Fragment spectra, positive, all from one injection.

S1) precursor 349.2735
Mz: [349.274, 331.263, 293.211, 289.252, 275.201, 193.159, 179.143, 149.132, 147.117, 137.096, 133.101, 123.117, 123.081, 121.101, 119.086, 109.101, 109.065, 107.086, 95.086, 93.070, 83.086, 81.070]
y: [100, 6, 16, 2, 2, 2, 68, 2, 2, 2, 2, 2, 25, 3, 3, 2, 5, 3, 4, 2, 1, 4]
annotation: ["C22H37O3+ (precursor)", "C22H35O2+ (H2O lost)", "C18H29O3+ (C4H8 lost)", null, null, null, "C12H19O+ (C10H18O2 lost)", null, null, null, null, null, "C8H11O+", "C9H13+", "C9H11+", null, "C7H9O+", "C8H11+", "C7H11+", null, null, "C6H9+"]
Result: The ion is C22H37O3+. Estimated probability 1.00. tR 636 s.

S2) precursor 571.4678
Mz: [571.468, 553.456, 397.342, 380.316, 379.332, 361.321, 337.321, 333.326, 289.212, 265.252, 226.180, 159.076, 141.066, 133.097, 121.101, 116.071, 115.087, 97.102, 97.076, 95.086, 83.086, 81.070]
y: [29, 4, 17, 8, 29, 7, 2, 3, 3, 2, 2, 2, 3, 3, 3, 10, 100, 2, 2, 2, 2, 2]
annotation: ["C32H63N2O6+ (precursor)", null, "C23H45N2O3+ (C9H18O3 lost)", "C23H42NO3+ (C9H21NO3 lost)", "C23H43N2O2+ (C9H20O4 lost)", null, null, null, null, null, null, null, null, null, null, "C5H10NO2+", "C5H11N2O+", null, null, null, null, null]
Result: Likely formula C32H62N2O6 ([M+H]+, ion C32H63N2O6+). Likely class: Carboxylic acids and derivatives. Estimated probability 0.99. tR 642 s.

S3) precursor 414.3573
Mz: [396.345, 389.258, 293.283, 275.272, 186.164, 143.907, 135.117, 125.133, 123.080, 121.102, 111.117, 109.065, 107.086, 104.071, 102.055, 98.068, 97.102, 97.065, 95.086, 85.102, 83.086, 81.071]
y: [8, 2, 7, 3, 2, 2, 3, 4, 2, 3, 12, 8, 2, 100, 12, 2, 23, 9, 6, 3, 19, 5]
annotation: [null, null, null, null, null, null, null, "C9H17+", null, null, "C8H15+", "C7H9O+", null, "C4H10NO2+", "C4H8NO2+", null, "C7H13+", "C6H9O+", "C7H11+", null, "C6H11+", "C6H9+"]
Result: The ion is C24H48NO4+. Likely class: Carboxylic acids and derivatives. Estimated probability 1.00. tR 667 s.

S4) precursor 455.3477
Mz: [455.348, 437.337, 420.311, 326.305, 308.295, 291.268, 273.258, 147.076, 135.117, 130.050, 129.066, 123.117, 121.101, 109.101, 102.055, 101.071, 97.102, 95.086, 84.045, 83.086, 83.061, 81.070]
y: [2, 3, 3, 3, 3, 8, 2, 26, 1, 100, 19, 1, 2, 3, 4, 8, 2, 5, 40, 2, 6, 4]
annotation: ["C25H47N2O5+ (precursor)", null, null, null, null, "C20H35O+ (C5H12N2O4 lost)", null, "C5H11N2O3+", null, "C5H8NO3+", "C5H9N2O2+", null, null, null, null, "C4H9N2O+", null, "C7H11+", "C4H6NO+", null, "C4H7N2+", "C6H9+"]
Result: Likely formula C25H46N2O5 ([M+H]+, ion C25H47N2O5+). Likely class: Carboxylic acids and derivatives. Estimated probability 0.92. tR 633 s.

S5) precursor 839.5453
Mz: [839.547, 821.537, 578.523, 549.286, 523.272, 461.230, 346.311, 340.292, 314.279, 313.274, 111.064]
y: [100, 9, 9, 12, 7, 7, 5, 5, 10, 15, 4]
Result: Unassigned. tR 673 s.

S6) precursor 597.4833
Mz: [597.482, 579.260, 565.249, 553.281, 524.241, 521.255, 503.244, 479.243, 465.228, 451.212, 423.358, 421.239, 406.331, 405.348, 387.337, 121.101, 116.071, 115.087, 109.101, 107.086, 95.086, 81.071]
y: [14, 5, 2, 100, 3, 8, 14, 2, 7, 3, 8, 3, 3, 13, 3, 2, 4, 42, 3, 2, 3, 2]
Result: Not annotated. tR 653 s.

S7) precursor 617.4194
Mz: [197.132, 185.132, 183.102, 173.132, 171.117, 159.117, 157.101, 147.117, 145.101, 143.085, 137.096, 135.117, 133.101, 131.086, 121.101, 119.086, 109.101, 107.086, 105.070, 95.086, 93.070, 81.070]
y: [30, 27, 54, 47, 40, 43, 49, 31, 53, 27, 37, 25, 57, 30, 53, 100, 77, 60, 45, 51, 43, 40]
annotation: ["C15H17+", "C14H17+", "C10H15O3+", "C13H17+", "C13H15+", "C12H15+", "C12H13+", "C11H15+", "C11H13+", "C11H11+", "C9H13O+", "C10H15+", "C10H13+", "C10H11+", "C9H13+", "C9H11+", "C8H13+", "C8H11+", "C8H9+", "C7H11+", "C7H9+", "C6H9+"]
Result: The ion is C40H57O5+. Likely class: Prenol lipids. Estimated probability 0.95. tR 667 s.

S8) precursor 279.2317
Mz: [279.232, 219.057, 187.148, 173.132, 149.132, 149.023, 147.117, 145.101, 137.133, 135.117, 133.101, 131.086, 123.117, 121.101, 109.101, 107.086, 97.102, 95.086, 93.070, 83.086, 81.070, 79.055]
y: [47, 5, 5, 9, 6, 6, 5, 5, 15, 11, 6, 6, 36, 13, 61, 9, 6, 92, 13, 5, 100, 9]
annotation: ["C18H31O2+ (precursor)", null, null, null, "C11H17+ (C7H14O2 lost)", null, "C11H15+ (C7H16O2 lost)", "C11H13+ (C7H18O2 lost)", "C10H17+ (C8H14O2 lost)", "C10H15+ (C8H16O2 lost)", "C10H13+ (C8H18O2 lost)", "C10H11+ (C8H20O2 lost)", "C9H15+ (C9H16O2 lost)", "C9H13+ (C9H18O2 lost)", "C8H13+ (C10H18O2 lost)", "C8H11+ (C10H20O2 lost)", "C7H13+ (C11H18O2 lost)", "C7H11+ (C11H20O2 lost)", "C7H9+ (C11H22O2 lost)", "C6H11+ (C12H20O2 lost)", "C6H9+ (C12H22O2 lost)", "C6H7+"]
Result: Lipid FA 18:3 (C18H30O2, [M+H]+), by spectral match. Belongs to fatty acid. tR 652 s.

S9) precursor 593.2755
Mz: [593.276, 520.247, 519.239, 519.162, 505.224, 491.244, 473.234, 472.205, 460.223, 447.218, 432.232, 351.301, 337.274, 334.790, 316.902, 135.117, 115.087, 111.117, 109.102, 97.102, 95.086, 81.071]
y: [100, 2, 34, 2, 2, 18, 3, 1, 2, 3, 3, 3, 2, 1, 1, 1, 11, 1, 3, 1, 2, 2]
annotation: ["C35H37N4O5+ (precursor)", null, "C32H31N4O3+ (C3H6O2 lost)", null, "C31H29N4O3+ (C4H8O2 lost)", "C31H31N4O2+ (C4H6O3 lost)", null, null, "C27H30N3O4+ (C8H7NO lost)", null, "C31H30NO+ (C4H7N3O4 lost)", null, null, null, null, "C10H15+", "C5H11N2O+", null, "C8H13+", "C7H13+", "C7H11+", "C6H9+"]
Result: Likely formula C35H36N4O5 ([M+H]+, ion C35H37N4O5+). Likely class: Tetrapyrroles and derivatives. Estimated probability 0.94. tR 662 s.
Ranked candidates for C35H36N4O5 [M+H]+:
  C=CC1=C(C)c2cc3[nH]c(cc4nc(cc5[nH]c(cc1n2)c(C)c5C=C)C(C)=C4C(O)CC(=O)OC)c(CCC(=O)O)c3C, p=30%
  C=CC1=C(C)c2cc3[nH]c(cc4nc(cc5[nH]c(cc1n2)c(C)c5C=C)C(C)(O)C41CCC(=O)O1)c(CCC(=O)OC)c3C, p=26%
  something else, p=44%

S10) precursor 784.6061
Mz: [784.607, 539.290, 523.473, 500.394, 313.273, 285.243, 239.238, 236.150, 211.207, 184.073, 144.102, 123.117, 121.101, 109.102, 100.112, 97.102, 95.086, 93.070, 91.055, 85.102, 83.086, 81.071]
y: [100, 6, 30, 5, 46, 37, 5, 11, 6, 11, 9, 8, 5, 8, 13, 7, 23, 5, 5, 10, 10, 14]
annotation: ["C48H82NO7+ (precursor)", null, "C33H63O4+", "C28H54NO6+", "C19H37O3+", "C17H33O3+", "C16H31O+", "C10H22NO5+", null, null, "C7H14NO2+", "C9H15+", "C9H13+", "C8H13+", "C6H14N+", "C7H13+", "C7H11+", "C7H9+", "C7H7+", "C6H13+", "C6H11+", "C6H9+"]
Result: DGTS 38:6, C48H81NO7, [M+H]+; DGTS or DGTA betaine lipid by its class-specific fragments. tR 665 s.

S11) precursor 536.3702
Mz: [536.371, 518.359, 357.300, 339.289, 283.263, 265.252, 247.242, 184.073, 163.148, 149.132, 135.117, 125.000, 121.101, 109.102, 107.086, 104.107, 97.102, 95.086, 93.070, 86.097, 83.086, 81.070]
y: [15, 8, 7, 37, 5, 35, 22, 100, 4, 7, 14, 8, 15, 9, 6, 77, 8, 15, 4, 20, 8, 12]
annotation: ["C27H55NO7P+ (precursor)", null, "C21H41O4+ (C6H14NO3P lost)", "C21H39O3+ (C6H16NO4P lost)", "C18H35O2+", "C18H33O+", "C18H31+", "C5H15NO4P+", null, "C11H17+", "C10H15+", "C2H6O4P+", "C9H13+", "C8H13+", "C8H11+", "C5H14NO+", "C7H13+", "C7H11+", "C7H9+", "C5H12N+", "C6H11+", "C6H9+"]
Result: Fragments are those of a lysophosphatidylcholine. Mass fits LPC 19:1, C27H54NO7P, as [M+H]+. tR 635 s.

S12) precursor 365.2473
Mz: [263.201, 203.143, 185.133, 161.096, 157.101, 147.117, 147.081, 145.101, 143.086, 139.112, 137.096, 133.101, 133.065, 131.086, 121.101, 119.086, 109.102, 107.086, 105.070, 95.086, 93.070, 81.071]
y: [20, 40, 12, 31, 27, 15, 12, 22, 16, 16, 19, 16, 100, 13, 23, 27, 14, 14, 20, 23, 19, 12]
annotation: ["C17H27O2+ (C8H6 lost)", "C14H19O+ (C11H14O lost)", "C14H17+ (C11H16O2 lost)", "C11H13O+", "C12H13+", "C11H15+", "C10H11O+", "C11H13+", "C11H11+", "C9H15O+", "C9H13O+", "C10H13+", "C9H9O+", "C10H11+", "C9H13+", "C9H11+", "C8H13+", "C8H11+", "C8H9+", "C7H11+", "C7H9+", "C6H9+"]
Result: Likely formula C25H32O2 ([M+H]+, ion C25H33O2+). Likely class: Prenol lipids. Estimated probability 0.99. tR 654 s.
Ranked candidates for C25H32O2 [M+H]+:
  CC(C=O)=CC=CC=C(C)C=CC=C(C)C=CC1=C(C)C(=O)CCC1(C)C (in silico), p=9%
  CC(C=CC1=C(O)CCCC1(C)C)=CC=CC(C)=Cc1ccc(O)c(C)c1, p=4%
  something else, p=87%

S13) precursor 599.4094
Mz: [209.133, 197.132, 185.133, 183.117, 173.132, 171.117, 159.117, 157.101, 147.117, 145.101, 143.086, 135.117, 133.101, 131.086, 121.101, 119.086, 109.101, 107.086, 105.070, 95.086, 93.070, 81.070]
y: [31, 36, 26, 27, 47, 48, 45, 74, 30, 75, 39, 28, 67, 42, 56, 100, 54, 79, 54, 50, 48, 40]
annotation: ["C16H17+", "C15H17+", "C14H17+", "C14H15+", "C13H17+", "C13H15+", "C12H15+", "C12H13+", "C11H15+", "C11H13+", "C11H11+", "C10H15+", "C10H13+", "C10H11+", "C9H13+", "C9H11+", "C8H13+", "C8H11+", "C8H9+", "C7H11+", "C7H9+", null]
Result: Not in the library, but it fragments like Nostoxanthin (CC(C=CC=C(C)C=CC1=C(C)CC(O)C(O)C1(C)C)=CC=CC=C(C)C=CC=C(C)C=CC1=C(C)CC(O)C(O)C1(C)C) offset by -2.0157 = -H2. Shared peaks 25, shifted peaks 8. Likely C40H54O4, observed as [M+H]+. Probably two fewer hydrogens (one more ring or double bond); the site is not known. The formula is firmer than the structure. tR 664 s.

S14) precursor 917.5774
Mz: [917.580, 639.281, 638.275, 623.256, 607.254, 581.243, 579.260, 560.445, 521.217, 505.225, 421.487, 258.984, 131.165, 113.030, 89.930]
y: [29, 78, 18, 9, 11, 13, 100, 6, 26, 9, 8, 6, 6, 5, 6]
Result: Unknown. tR 683 s.

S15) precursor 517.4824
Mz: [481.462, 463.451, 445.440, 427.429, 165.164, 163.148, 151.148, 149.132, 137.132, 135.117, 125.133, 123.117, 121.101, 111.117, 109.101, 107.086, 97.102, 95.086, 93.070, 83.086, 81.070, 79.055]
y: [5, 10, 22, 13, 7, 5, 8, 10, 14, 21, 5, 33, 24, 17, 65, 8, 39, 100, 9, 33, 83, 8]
annotation: ["C31H61O3+ (2 H2O lost)", "C31H59O2+ (3 H2O lost)", "C31H57O+ (H8O4 lost)", "C31H55+ (H10O5 lost)", "C12H21+", "C12H19+", "C11H19+", "C11H17+", "C10H17+", "C10H15+", "C9H17+", "C9H15+", "C9H13+", "C8H15+", "C8H13+", "C8H11+", "C7H13+", "C7H11+", "C7H9+", "C6H11+", "C6H9+", "C6H7+"]
Result: Likely formula C31H64O5 ([M+H]+, ion C31H65O5+). Likely class: Fatty Acyls. Estimated probability 0.97. tR 643 s.

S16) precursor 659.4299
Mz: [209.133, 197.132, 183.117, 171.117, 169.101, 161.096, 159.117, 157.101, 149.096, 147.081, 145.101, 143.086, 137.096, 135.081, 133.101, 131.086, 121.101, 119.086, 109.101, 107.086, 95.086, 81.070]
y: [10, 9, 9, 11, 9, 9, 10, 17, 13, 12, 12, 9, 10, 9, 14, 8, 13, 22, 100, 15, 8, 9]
annotation: ["C16H17+", "C15H17+", "C14H15+", "C13H15+", "C13H13+", "C11H13O+", "C12H15+", "C12H13+", "C10H13O+", "C10H11O+", "C11H13+", "C11H11+", "C9H13O+", "C9H11O+", "C10H13+", "C10H11+", "C9H13+", "C9H11+", "C8H13+", "C8H11+", "C7H11+", "C6H9+"]
Result: Fucoxanthin, C42H58O6, [M+H]+, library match (level 2). SMILES CC(=O)OC1CC(C)(C)C(=C=CC(C)=CC=CC(C)=CC=CC=C(C)C=CC=C(C)C(=O)CC23OC2(C)CC(O)CC3(C)C)C(C)(O)C1. Belongs to Lipids and lipid-like molecules > Prenol lipids. tR 670 s.

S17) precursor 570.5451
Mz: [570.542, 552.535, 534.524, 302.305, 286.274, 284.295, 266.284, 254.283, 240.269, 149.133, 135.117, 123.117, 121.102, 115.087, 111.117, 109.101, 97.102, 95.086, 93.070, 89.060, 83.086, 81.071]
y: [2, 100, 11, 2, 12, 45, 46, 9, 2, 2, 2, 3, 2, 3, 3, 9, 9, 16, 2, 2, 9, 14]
annotation: ["C35H72NO4+ (precursor)", "C35H70NO3+ (H2O lost)", "C35H68NO2+ (2 H2O lost)", null, "C17H36NO2+", "C18H38NO+", "C18H36N+", null, null, null, null, null, null, null, null, "C8H13+", "C7H13+", "C7H11+", null, null, "C6H11+", "C6H9+"]
Result: Likely formula C35H71NO4 ([M+H]+, ion C35H72NO4+). Estimated probability 0.98. tR 661 s.

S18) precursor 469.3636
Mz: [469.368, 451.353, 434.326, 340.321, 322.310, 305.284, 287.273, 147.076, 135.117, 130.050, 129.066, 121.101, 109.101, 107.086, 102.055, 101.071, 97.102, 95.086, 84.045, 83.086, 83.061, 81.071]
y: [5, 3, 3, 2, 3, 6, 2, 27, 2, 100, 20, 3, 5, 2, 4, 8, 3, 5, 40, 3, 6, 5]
annotation: ["C26H49N2O5+ (precursor)", null, null, null, null, "C21H37O+ (C5H12N2O4 lost)", null, "C5H11N2O3+", null, "C5H8NO3+", "C5H9N2O2+", null, "C8H13+", null, "C4H8NO2+", "C4H9N2O+", null, "C7H11+", "C4H6NO+", null, "C4H7N2+", "C6H9+"]
Result: Likely formula C26H48N2O5 ([M+H]+, ion C26H49N2O5+). Likely class: Carboxylic acids and derivatives. Estimated probability 0.90. tR 651 s.
Ranked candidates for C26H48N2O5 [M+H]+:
  CC(=O)CCCCCCCCCCCCCCCCCCC(=O)NC(CCC(N)=O)C(=O)O (in silico), p=17%
  something else, p=83%

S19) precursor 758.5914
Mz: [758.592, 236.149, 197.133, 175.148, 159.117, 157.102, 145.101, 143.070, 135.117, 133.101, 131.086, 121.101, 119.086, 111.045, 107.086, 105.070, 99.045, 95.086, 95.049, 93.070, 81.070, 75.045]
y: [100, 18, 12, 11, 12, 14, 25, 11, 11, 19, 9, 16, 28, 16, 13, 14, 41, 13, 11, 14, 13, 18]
annotation: ["C46H80NO7+ (precursor)", "C10H22NO5+", "C15H17+", "C13H19+", "C12H15+", "C12H13+", "C11H13+", "C7H11O3+", "C10H15+", "C10H13+", "C10H11+", "C9H13+", "C9H11+", "C6H7O2+", "C8H11+", "C8H9+", "C5H7O2+", "C7H11+", "C6H7O+", "C7H9+", "C6H9+", "C3H7O2+"]
Result: Level 3: DGTS 36:5 | C46H79NO7 | [M+H]+. tR 685 s.

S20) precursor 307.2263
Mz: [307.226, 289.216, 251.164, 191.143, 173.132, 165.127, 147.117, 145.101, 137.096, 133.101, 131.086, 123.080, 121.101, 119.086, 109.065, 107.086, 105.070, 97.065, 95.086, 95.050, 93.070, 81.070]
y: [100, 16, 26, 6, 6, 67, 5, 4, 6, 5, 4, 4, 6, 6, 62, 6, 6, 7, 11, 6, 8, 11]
annotation: ["C19H31O3+ (precursor)", "C19H29O2+ (H2O lost)", "C15H23O3+ (C4H8 lost)", "C13H19O+ (C6H12O2 lost)", "C13H17+ (C6H14O3 lost)", "C11H17O+ (C8H14O2 lost)", "C11H15+ (C8H16O3 lost)", "C11H13+ (C8H18O3 lost)", "C9H13O+ (C10H18O2 lost)", "C10H13+ (C9H18O3 lost)", "C10H11+ (C9H20O3 lost)", "C8H11O+ (C11H20O2 lost)", "C9H13+ (C10H18O3 lost)", "C9H11+ (C10H20O3 lost)", "C7H9O+ (C12H22O2 lost)", "C8H11+", "C8H9+", null, "C7H11+", null, "C7H9+", "C6H9+"]
Result: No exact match. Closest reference: FA 18:3;O ([M+H-H2O]+ 277.2162), shifted by +30.0106 (+CH2O). 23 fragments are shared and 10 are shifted. Ion formula C19H31O3+. The formula is firmer than the structure. tR 641 s.

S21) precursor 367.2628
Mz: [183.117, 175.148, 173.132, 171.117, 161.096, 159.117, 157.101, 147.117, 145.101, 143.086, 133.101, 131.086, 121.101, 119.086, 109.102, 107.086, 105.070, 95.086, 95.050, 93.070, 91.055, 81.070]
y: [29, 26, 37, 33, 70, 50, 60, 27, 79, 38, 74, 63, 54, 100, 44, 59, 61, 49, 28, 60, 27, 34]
annotation: ["C14H15+ (C11H20O2 lost)", "C13H19+ (C12H16O2 lost)", "C13H17+ (C12H18O2 lost)", "C13H15+ (C12H20O2 lost)", "C11H13O+", "C12H15+", "C12H13+", "C11H15+", "C11H13+", "C11H11+", "C10H13+", "C10H11+", "C9H13+", "C9H11+", "C8H13+", "C8H11+", "C8H9+", "C7H11+", "C6H7O+", "C7H9+", "C7H7+", "C6H9+"]
Result: The ion is C25H35O2+. Likely class: Prenol lipids. Estimated probability 0.99. tR 642 s.
Ranked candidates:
  CC(C=O)=CC=CC=C(C)C=CC=C(C)C=CC1C(C)=CC(O)CC1(C)C as [M+H]+, p=19%
  CC(C=O)=CC=CC=C(C)C=CC=C(C)C=CC1(O)C(C)(C)CCCC1(C)O as [M+H-H2O]+, p=8%
  something else, p=73%

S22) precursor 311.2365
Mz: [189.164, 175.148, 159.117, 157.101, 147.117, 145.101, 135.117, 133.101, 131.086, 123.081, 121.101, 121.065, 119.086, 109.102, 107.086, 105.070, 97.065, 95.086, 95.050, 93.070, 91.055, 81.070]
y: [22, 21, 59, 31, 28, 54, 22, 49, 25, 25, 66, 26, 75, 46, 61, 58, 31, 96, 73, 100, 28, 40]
annotation: ["C14H21+ (C8H10O lost)", "C13H19+ (C9H12O lost)", "C12H15+ (C10H16O lost)", "C12H13+ (C10H18O lost)", "C11H15+ (C11H16O lost)", "C11H13+ (C11H18O lost)", "C10H15+ (C12H16O lost)", "C10H13+ (C12H18O lost)", "C10H11+ (C12H20O lost)", "C8H11O+ (C14H20 lost)", "C9H13+ (C13H18O lost)", "C8H9O+ (C14H22 lost)", "C9H11+ (C13H20O lost)", "C8H13+", "C8H11+", "C8H9+", "C6H9O+", "C7H11+", "C6H7O+", "C7H9+", "C7H7+", "C6H9+"]
Result: The ion is C22H31O+. Estimated probability 0.99. tR 684 s.

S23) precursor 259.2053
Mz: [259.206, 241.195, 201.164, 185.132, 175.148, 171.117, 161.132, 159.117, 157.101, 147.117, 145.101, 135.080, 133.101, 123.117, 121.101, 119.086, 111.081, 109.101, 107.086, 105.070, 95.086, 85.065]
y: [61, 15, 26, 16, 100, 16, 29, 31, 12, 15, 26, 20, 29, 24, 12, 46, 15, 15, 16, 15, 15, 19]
annotation: ["C18H27O+ (precursor)", "C18H25+ (H2O lost)", "C15H21+ (C3H6O lost)", "C14H17+ (C4H10O lost)", "C13H19+ (C5H8O lost)", "C13H15+ (C5H12O lost)", "C12H17+ (C6H10O lost)", "C12H15+ (C6H12O lost)", "C12H13+ (C6H14O lost)", "C11H15+ (C7H12O lost)", "C11H13+ (C7H14O lost)", "C9H11O+ (C9H16 lost)", "C10H13+ (C8H14O lost)", "C9H15+ (C9H12O lost)", "C9H13+ (C9H14O lost)", "C9H11+ (C9H16O lost)", "C7H11O+ (C11H16 lost)", "C8H13+ (C10H14O lost)", "C8H11+ (C10H16O lost)", "C8H9+ (C10H18O lost)", "C7H11+ (C11H16O lost)", "C5H9O+ (C13H18 lost)"]
Result: The ion is C18H27O+. Likely class: Prenol lipids. Estimated probability 1.00. tR 659 s.

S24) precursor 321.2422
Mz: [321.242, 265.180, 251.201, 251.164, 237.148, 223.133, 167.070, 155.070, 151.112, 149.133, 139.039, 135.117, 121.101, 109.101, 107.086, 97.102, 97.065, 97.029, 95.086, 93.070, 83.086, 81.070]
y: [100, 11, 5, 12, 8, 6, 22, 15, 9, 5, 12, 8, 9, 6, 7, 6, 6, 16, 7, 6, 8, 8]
annotation: ["C20H33O3+ (precursor)", "C16H25O3+ (C4H8 lost)", "C16H27O2+ (C4H6O lost)", "C15H23O3+ (C5H10 lost)", "C14H21O3+ (C6H12 lost)", "C13H19O3+ (C7H14 lost)", "C9H11O3+ (C11H22 lost)", "C8H11O3+ (C12H22 lost)", "C10H15O+ (C10H18O2 lost)", "C11H17+ (C9H16O3 lost)", "C7H7O3+ (C13H26 lost)", "C10H15+ (C10H18O3 lost)", "C9H13+", "C8H13+", "C8H11+", "C7H13+", "C6H9O+", "C5H5O2+", "C7H11+", "C7H9+", "C6H11+", "C6H9+"]
Result: The ion is C20H33O3+. Estimated probability 0.99. tR 647 s.

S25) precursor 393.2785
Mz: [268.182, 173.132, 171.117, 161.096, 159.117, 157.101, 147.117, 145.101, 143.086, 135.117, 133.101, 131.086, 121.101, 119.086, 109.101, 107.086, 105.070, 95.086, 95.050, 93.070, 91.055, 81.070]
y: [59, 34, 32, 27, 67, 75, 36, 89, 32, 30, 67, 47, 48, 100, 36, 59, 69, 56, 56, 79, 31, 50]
annotation: ["C19H24O+•", "C13H17+", "C13H15+", "C11H13O+", "C12H15+", "C12H13+", "C11H15+", "C11H13+", "C11H11+", "C10H15+", "C10H13+", "C10H11+", "C9H13+", "C9H11+", "C8H13+", "C8H11+", "C8H9+", "C7H11+", "C6H7O+", "C7H9+", "C7H7+", "C6H9+"]
Result: Likely formula C27H36O2 ([M+H]+, ion C27H37O2+). Likely class: Prenol lipids. Estimated probability 0.75. tR 648 s.
Ranked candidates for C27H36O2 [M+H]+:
  3-hydroxy-10'-apo-alpha-carotenal, CC(C=CC=O)=CC=CC=C(C)C=CC=C(C)C=CC1C(C)=CC(O)CC1(C)C, p=37%
  something else, p=63%

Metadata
Source given for the study: environmental samples
MS platform: Q Exactive
Preparation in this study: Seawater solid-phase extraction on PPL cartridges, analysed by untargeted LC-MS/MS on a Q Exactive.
Material: coastal sea water DOM
Extract: PPL solid-phase extraction
Title: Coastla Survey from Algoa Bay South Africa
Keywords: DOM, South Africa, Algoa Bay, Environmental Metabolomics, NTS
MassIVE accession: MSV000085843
